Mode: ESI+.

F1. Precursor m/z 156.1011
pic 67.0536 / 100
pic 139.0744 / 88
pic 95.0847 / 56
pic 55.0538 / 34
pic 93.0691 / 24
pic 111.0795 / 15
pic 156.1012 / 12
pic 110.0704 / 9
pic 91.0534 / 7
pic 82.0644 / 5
The ion is C8H14NO2+. tR 9.4 min.
Peak assignments: 55.0538: C4H7+ | 67.0536: C5H7+ | 82.0644: C5H8N+ | 91.0534: C7H7+ | 93.0691: C7H9+ | 95.0847: C7H11+ | 111.0795: C7H11O+ | 139.0744: C8H11O2+ | 156.1012: precursor

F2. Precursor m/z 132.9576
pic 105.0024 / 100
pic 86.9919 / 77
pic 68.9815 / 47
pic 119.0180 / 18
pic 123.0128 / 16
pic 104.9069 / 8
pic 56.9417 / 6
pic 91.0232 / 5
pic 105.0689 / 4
No annotation. tR 9.4 min.

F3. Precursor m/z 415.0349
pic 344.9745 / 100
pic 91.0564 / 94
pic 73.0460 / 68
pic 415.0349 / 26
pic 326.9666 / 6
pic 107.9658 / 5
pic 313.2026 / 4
No confident match or formula. tR 9.3 min.

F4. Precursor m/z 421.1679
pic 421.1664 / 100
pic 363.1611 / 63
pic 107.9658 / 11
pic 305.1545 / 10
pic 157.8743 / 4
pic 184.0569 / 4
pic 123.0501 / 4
Unassigned. tR 9.3 min.

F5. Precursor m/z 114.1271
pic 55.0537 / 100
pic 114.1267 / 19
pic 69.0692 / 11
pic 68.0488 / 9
The ion is C7H16N+. tR 9.2 min.
Peak assignments: 55.0537: C4H7+ | 69.0692: C5H9+ | 114.1267: precursor

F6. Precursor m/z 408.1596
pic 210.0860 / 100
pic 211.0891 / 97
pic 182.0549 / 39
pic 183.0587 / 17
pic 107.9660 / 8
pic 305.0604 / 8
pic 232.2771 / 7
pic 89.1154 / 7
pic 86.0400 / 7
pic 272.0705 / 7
Unknown. tR 9.3 min.

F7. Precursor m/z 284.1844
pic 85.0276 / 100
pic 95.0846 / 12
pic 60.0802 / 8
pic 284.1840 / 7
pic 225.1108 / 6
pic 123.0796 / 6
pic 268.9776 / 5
Fragments are those of a acylcarnitine. Mass fits CAR 8:2, C15H25NO4, as [M+H]+. tR 9.6 min.
Peak assignments: 60.0802: C3H10N+ | 85.0276: C4H5O2+ | 95.0846: C7H11+ | 123.0796: C8H11O+ | 225.1108: C12H17O4+ | 284.1840: precursor

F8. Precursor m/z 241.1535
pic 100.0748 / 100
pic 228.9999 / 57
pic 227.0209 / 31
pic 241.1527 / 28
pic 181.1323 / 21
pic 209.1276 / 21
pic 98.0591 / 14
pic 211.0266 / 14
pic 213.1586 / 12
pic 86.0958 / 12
The ion is C12H21N2O3+. Likely class: Carboxylic acids and derivatives. tR 9.8 min.
Peak assignments: 86.0958: C5H12N+ | 98.0591: C5H8NO+ | 100.0748: C5H10NO+ | 181.1323: C10H17N2O+ | 209.1276: C11H17N2O2+ | 213.1586: C11H21N2O2+ | 241.1527: precursor
Chance of each structure for C12H20N2O3 [M+H]+: Methylcordysinin A, COC1CCC2C(=O)NC(CC(C)C)C(=O)N12 (28%) | Gallaecimonamide B, COC12CCCN1C(=O)C(CC(C)C)NC2=O (28%) | something else (44%)

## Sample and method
Organism or sample type: Homo sapiens
Acquired on: Orbitrap Fusion Lumos
Preparation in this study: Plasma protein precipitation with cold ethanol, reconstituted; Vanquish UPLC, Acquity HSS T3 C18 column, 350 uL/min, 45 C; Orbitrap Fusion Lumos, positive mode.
Run details: extract: cold ethanol protein precipitation; method: C18 HSS T3, positive mode; material: plasma (NIST SRM 1950)
Data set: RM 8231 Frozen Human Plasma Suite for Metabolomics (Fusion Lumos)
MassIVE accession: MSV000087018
